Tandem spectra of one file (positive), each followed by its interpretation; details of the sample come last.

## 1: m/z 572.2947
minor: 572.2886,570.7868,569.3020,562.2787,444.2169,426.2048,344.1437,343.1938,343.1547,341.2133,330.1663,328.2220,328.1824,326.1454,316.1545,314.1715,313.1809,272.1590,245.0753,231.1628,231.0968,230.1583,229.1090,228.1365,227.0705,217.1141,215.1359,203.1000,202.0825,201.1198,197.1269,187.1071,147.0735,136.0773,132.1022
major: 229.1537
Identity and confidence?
No annotation. Retention 3.2 min.

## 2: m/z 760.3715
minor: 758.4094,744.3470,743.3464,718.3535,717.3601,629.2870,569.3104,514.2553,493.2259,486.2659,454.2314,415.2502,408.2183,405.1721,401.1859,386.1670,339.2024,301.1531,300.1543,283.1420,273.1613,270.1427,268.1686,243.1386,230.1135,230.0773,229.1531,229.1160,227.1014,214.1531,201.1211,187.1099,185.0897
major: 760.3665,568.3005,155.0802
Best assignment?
No confident match or formula. Retention 3.4 min.

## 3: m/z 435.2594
minor: 386.1894,379.1895,337.1959,336.1890,326.1732 [C20H24NO3+],286.0768,285.1908 [C13H25N4O3+],279.1682,229.1487,225.1705 [C11H21N4O+],224.1702,217.1313,205.0962 [C11H13N2O2+],197.1260,183.1477,173.1306,171.1510,171.1116 [C8H15N2O2+],170.0607,160.0731,159.0939,158.0846,144.1207,138.0596,136.0739,130.1011,130.0662,129.1023 [C6H13N2O+],121.0829,114.1058,110.0697
major: 166.0857 [C9H12NO2+],157.0982,143.1169 [C7H15N2O+],120.0805 [C8H10N+],86.0967 [C5H12N+]
What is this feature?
Ion C22H35N4O5+, likely [M+H]+ of C22H34N4O5; structure open. Likely class: Polypeptides. Retention 4.0 min.

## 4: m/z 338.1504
minor: 299.2175,252.1121 [C15H14N3O+ (CH7FO3 lost)],241.0973,223.1218 [C15H15N2+],215.1189 [C10H16FN2O2+],197.1047,197.0716 [C9H10FN2O2+],196.0985 [C13H12N2+•],192.1015,187.0661 [C11H8FN2+],181.0870 [C7H14FO4+],179.0989,169.1078,153.0814 [C8H10FN2+],152.0741 [C8H9FN2+•],150.0669,136.0538
major: 338.1503 [C16H21FN3O4+ precursor],296.1388 [C14H19FN3O3+ (C2H2O lost)],235.1231 [C13H16FN2O+],209.1086 [C11H14FN2O+],195.0918,191.0968 [C11H12FN2+],190.0877,189.0822 [C11H10FN2+],177.0822 [C10H10FN2+],174.0585 [C10H7FN2+•],169.0753 [C11H9N2+],165.0814 [C9H10FN2+],163.0669 [C9H8FN2+],162.0711 [C10H9FN+],151.0660 [C8H8FN2+],149.0611,148.0552 [C9H7FN+],137.0606 [C5H10FO3+],135.0473 [C8H6FN+•]
Which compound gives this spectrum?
Ion formula C16H21FN3O4+; adduct and structure open. Likely class: Oxazinanes. Retention 3.9 min.

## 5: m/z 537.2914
minor: 295.1692 [C20H23O2+],265.1187,259.0912 [C10H15N2O6+],251.1497 [C12H19N4O2+],247.1107 [C18H15O+],245.1889 [C17H25O+],244.1379,241.0803 [C10H13N2O5+],237.1331,233.1604 [C9H21N4O3+],231.0967 [C9H15N2O5+],226.1167,223.1522,205.0952,197.1279 [C10H17N2O2+],196.0983,195.0757 [C9H11N2O3+],183.1149,173.1309,171.1140,169.1323 [C9H17N2O+],169.0955,167.0879,159.0910 [C10H11N2+],141.1012 [C7H13N2O+],137.0788,132.1049,129.1023 [C6H13N2O+],110.0743,102.0546 [C4H8NO2+],86.0965 [C5H12N+]
major: 243.1326 [C11H19N2O4+],215.1375 [C10H19N2O3+],201.1209,136.0751 [C8H10NO+],120.0803 [C8H10N+]
Best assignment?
Ion C26H41N4O8+, likely [M+H]+ of C26H40N4O8; structure open. Retention 3.8 min.

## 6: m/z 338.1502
minor: 297.1410,252.1123 [C15H14N3O+ (CH7FO3 lost)],241.0993,223.1224 [C15H15N2+],215.1167 [C13H15N2O+],197.1082 [C10H14FN2O+],197.0713 [C9H10FN2O2+],172.0556 [C11H7FN+],110.0732
major: 338.1502 [C16H21FN3O4+ precursor],296.1381,235.1230 [C13H16FN2O+],209.1069,196.0993,195.0918,191.0968 [C11H12FN2+],190.0873 [C8H13FNO3+],189.0810 [C11H10FN2+],179.0951,177.0823 [C10H10FN2+],174.0581 [C10H7FN2+•],169.0763,165.0807,163.0665 [C9H8FN2+],162.0710 [C10H9FN+],153.0817 [C8H10FN2+],152.0734 [C8H9FN2+•],151.0660 [C8H8FN2+],150.0701 [C9H9FN+],149.0584 [C9H9O2+],148.0543 [C9H7FN+],138.0686,137.0611 [C5H10FO3+],136.0553 [C8H7FN+],135.0471 [C8H6FN+•],120.0810
Annotation?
Ion formula C16H21FN3O4+; adduct and structure open. Retention 3.8 min.

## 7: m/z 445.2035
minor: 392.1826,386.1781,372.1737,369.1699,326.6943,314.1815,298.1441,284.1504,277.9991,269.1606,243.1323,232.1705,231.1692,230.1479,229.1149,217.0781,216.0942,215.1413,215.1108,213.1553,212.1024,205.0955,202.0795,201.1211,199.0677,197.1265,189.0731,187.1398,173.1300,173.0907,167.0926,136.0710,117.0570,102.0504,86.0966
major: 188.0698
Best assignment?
No annotation. Retention 2.7 min.

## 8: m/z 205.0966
minor: 170.0609,158.0853,147.0641,146.0598 [C9H8NO+ (C2H5NO lost)],145.0818,141.0578,140.0489 [C10H6N+ (CH7NO2 lost)],133.0816,131.0680,128.0486 [C9H6N+ (C2H7NO2 lost)],119.0684,103.0552
major: 144.0792,143.0723 [C10H9N+•],142.0655 [C10H8N+ (CH5NO2 lost)],132.0801 [C9H10N+ (piece *Cc1c[nH]c2ccccc12)],130.0653 [C9H8N+ indolylmethyl (quinolinium)],118.0648 [C8H8N+ (piece *c1c[nH]c2ccccc12)],117.0575 [C8H7N+•],116.0584,115.0539 [C9H7+ (C2H6N2O2 lost)],91.0546 [C7H7+]
What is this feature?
Level 2: Tryptophan | C11H12N2O2 | [M+H]+ | NC(Cc1c[nH]c2ccccc12)C(=O)O. Retention 0.6 min.

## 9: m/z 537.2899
minor: 537.2872 [C26H41N4O8+ precursor],406.1969 [C20H28N3O6+],296.1667,293.1146 [C17H15N3O2+•],286.1759 [C13H24N3O4+],279.1689 [C15H23N2O3+],278.1389 [C15H20NO4+],265.1140 [C8H17N4O6+],263.1388 [C14H19N2O3+],261.1539,259.0922 [C10H15N2O6+],249.1576,247.1060,244.1341,231.0986,229.1521,229.1161,216.1446,201.1217,197.1266,188.0687,187.1055,182.0810 [C9H12NO3+],169.0959 [C8H13N2O2+],166.0851 [C9H12NO2+],159.0890,137.0788,132.1017 [C6H14NO2+],129.1019 [C6H13N2O+],102.0534,86.0961 [C5H12N+]
major: 295.1644 [C15H23N2O4+],243.1328 [C11H19N2O4+],215.1378 [C10H19N2O3+],136.0750 [C8H10NO+],120.0805 [C8H10N+]
What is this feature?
Ion C26H41N4O8+, likely [M+H]+ of C26H40N4O8; structure open. Retention 3.8 min.

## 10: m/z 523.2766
minor: 520.3181,424.2120,342.1947 [C23H24N3+],338.1679,311.1206,294.1198 [C14H18N2O5+•],280.1349,279.1309,277.1199 [C17H15N3O+•],263.1396,261.1140 [C18H15NO+•],247.1064 [C13H15N2O3+],229.1537 [C11H21N2O3+],214.1608,209.0877 [C5H13N4O5+],201.1222 [C9H17N2O3+],185.1283 [C9H17N2O2+],185.0927,171.1128 [C8H15N2O2+],166.0889,159.0873 [C5H11N4O2+],157.1314,143.1190,132.1031,129.1045
major: 345.1928 [C20H27NO4+•],293.1132 [C14H17N2O5+],260.1061 [C18H14NO+],243.1328 [C11H19N2O4+],215.1392 [C10H19N2O3+],213.1592 [C11H21N2O2+],203.1003,185.1640 [C10H21N2O+],182.0802 [C9H12NO3+],136.0746 [C8H10NO+],120.0801 [C8H10N+]
Identity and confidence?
Ion C25H39N4O8+, likely [M+H]+ of C25H38N4O8; structure open. Retention 3.3 min.

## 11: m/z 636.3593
minor: 636.3623 [C31H50N5O9+ precursor],505.2682 [C30H37N2O5+],424.2062 [C20H30N3O7+],406.1925 [C15H28N5O8+],358.1584 [C15H24N3O7+],343.1986,333.1833 [C23H25O2+],300.1539 [C13H22N3O5+],293.1084 [C9H17N4O7+],273.1747,272.1786,266.1255 [C13H18N2O4+•],251.1063 [C17H15O2+],249.1571,243.1318 [C9H17N5O3+•],242.1530 [C16H20NO+],233.1648 [C14H21N2O+],229.1517,229.1187,215.1349,214.1613,201.1237 [C9H17N2O3+],186.1670,132.1025 [C6H14NO2+],129.1013 [C6H13N2O+],120.0796 [C8H10N+],102.0536,86.0972
major: 342.2025,295.1649 [C15H23N2O4+],265.1185 [C13H17N2O4+],247.1077 [C13H15N2O3+],213.1587 [C11H21N2O2+],185.1641 [C10H21N2O+],159.0904 [C10H11N2+],136.0753 [C8H10NO+]
Annotation?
Ion C31H50N5O9+, likely [M+H]+ of C31H49N5O9; structure open. Retention 3.9 min.

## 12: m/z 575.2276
minor: 371.1390 [C23H19N2O3+],336.1386,278.1151,263.1348 [C9H19N4O5+],251.1048 [C9H19N2O4S+],245.1205,241.0944,229.1536 [C11H21N2O3+],229.1178 [C10H17N2O4+],223.0695,217.1321 [C13H17N2O+],216.0971 [C8H14N3O4+],215.1366,212.1370,201.1224 [C9H17N2O3+],195.0757 [C9H11N2O3+],189.0738,187.0824 [C6H11N4O3+],173.1280 [C8H17N2O2+],167.0824,160.0956,155.0833,146.0585,136.0742,132.1014 [C6H14NO2+],129.1017 [C6H13N2O+],120.0809 [C8H10N+],86.0969 [C5H12N+],84.0460
major: 240.0977 [C10H14N3O4+],212.1027 [C9H14N3O3+],205.0962 [C11H13N2O2+],188.0699 [C11H10NO2+],159.0923,129.0658 [C5H9N2O2+],104.0521 [C4H10NS+]
Which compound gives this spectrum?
Ion C26H35N6O7S+, likely [M+H]+ of C26H34N6O7S; structure open. Retention 3.9 min.
Possible structures for C26H34N6O7S [M+H]+ (probability): CSCCC(NC(=O)C(CCC(N)=O)NC(=O)C1CCC(=O)N1)C(=O)NC(Cc1c[nH]c2ccccc12)C(=O)O (in silico): 0.22; something else: 0.78

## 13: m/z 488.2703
minor: 357.1753 [C15H25N4O6+],294.1433,260.1599 [C11H22N3O4+],253.1656,245.0763 [C9H13N2O6+],244.0933,229.1561,229.1175 [C10H17N2O4+],217.0855,216.1360,216.0951,215.1409 [C13H17N3+•],202.1227 [C13H16NO+],199.0704 [C8H11N2O4+],185.0903,184.0956 [C9H14NO3+],183.1485,183.1129 [C9H15N2O2+],181.0601 [C8H9N2O3+],159.0910 [C10H11N2+],156.1032,155.0820 [C7H11N2O2+],141.1020 [C7H13N2O+],136.0766,132.1000,129.1026 [C6H13N2O+],120.0817,110.0717 [C5H8N3+],104.0523,101.0710 [C4H9N2O+],86.0963 [C5H12N+],84.0455
major: 243.1335 [C11H19N2O4+],242.1492 [C11H20N3O3+],201.1226 [C9H17N2O3+],197.1281 [C10H17N2O2+]
Which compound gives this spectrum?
Ion C21H38N5O8+, likely [M+H]+ of C21H37N5O8; structure open. Retention 3.5 min.

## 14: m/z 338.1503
minor: 209.1079 [C11H14FN2O+],190.0948,182.0870,180.0767,179.0993,171.0922 [C8H12FN2O+],153.0841,138.0677 [C3H9FN3O2+],137.0665,110.0668
major: 338.1500 [C16H21FN3O4+ precursor],327.2188,300.2199,299.2194,296.1423,235.1214,214.1323 [C13H16N3+],197.1026,195.0930 [C10H12FN2O+],191.0979 [C11H12FN2+],189.0838,186.1349,177.0817 [C10H10FN2+],174.0562 [C7H9FNO3+],169.1094,169.0751 [C11H9N2+],165.0820 [C9H10FN2+],163.0659 [C9H8FN2+],155.0798,154.0946,151.0667 [C8H8FN2+],149.0572,148.0556 [C9H7FN+],135.0472 [C8H6FN+•],120.0832,112.0861 [C5H10N3+]
Which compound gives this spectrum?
Ion C16H21FN3O4+, likely [M+H]+ of C16H20FN3O4; structure open. Likely class: Oxazinanes. Retention 3.9 min.

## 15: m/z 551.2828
minor: 527.3120,467.7583,467.2556,401.6992,387.1994 [C19H31O8+],370.1736,345.1635,343.1936 [C10H27N6O7+],341.1824,331.1660,325.1883,324.1661 [C14H22N5O4+],307.1463,289.1178,286.1391 [C12H20N3O5+],245.1847 [C12H25N2O3+],230.1189,228.1324 [C8H16N6O2+•],215.1371,202.1279,187.1075 [C8H15N2O3+],187.0698,171.1129 [C8H15N2O2+],166.0866 [C9H12NO2+],143.1181 [C7H15N2O+],136.0736,132.1036,120.0798 [C8H10N+],115.0865 [C5H11N2O+]
major: 386.2020 [C16H28N5O6+],369.1761 [C16H25N4O6+],323.1674 [C10H23N6O6+],306.1430,229.1515,229.1170 [C10H17N2O4+],201.1230 [C9H17N2O3+]
Best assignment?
Ion C25H39N6O8+, likely [M+H]+ of C25H38N6O8; structure open. Retention 3.8 min.

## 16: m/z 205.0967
minor: 188.0715,171.0622,170.0573,146.0587 [C9H8NO+ (C2H5NO lost)],141.0564,131.0702,119.0684,116.0583,105.0682,98.9777
major: 144.0792,143.0726 [C10H9N+•],142.0647 [C10H8N+ (CH5NO2 lost)],132.0806 [C9H10N+ (piece *Cc1c[nH]c2ccccc12)],130.0633,118.0649 [C8H8N+ (piece *c1c[nH]c2ccccc12)],117.0584,115.0536 [C9H7+ (C2H6N2O2 lost)],91.0543 [C7H7+]
Identity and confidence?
[M+H]+, C11H12N2O2, NC(Cc1c[nH]c2ccccc12)C(=O)O, Tryptophan [level 2]. Retention 0.6 min.

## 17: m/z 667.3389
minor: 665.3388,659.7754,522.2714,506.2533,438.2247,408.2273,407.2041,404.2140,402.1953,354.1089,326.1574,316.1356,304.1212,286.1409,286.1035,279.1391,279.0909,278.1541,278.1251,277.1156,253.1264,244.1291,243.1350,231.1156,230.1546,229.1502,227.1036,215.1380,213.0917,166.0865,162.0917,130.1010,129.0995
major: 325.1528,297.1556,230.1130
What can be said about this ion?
Unknown. Retention 3.1 min.

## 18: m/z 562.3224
minor: 416.2544,399.2357 [C21H35O7+],398.1632,380.1422,333.1627,316.1875,315.1538,300.1876 [C9H26N5O6+],299.1749,270.1772 [C8H24N5O5+],263.0968,223.1066 [C11H15N2O3+],218.1344,215.1369,145.0945
major: 562.3232 [C28H44N5O7+ precursor],445.2433 [C23H33N4O5+],427.2299 [C20H33N3O7+•],417.2489 [C22H33N4O4+],415.2550,332.1592 [C17H22N3O4+],314.1497 [C17H20N3O3+],298.1724,280.1655 [C14H22N3O3+],246.1316,245.1271 [C14H17N2O2+],231.1700 [C11H23N2O3+],217.1330 [C13H17N2O+],201.1223 [C9H17N2O3+],185.0906,173.1277 [C8H17N2O2+],173.0918 [C7H13N2O3+],167.0809 [C8H11N2O2+],157.0975 [C7H13N2O2+],120.0796 [C8H10N+],86.0964 [C5H12N+]
What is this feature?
Ion C28H44N5O7+, likely [M+H]+ of C28H43N5O7; structure open. Retention 4.0 min.
Possible structures for C28H43N5O7 [M+H]+ (probability): CCC(C)C(NC(=O)C(CO)NC(=O)C1CCCN1C(=O)C(N)Cc1ccccc1)C(=O)NC(C(=O)O)C(C)C (in silico): 0.07; CC(C)CC(NC(=O)C(CO)NC(=O)C1CCCN1C(=O)C(N)Cc1ccccc1)C(=O)NC(C(=O)O)C(C)C (in silico): 0.05; something else: 0.88

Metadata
Species: Homo sapiens
MS platform: maXis
Material: sputum
Extract: ethyl acetate and methanol
Method: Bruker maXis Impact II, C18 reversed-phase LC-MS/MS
Clinical group: cystic fibrosis
Project: Longitudinal CF Sputum Samples
Tags: Cystic Fibrosis
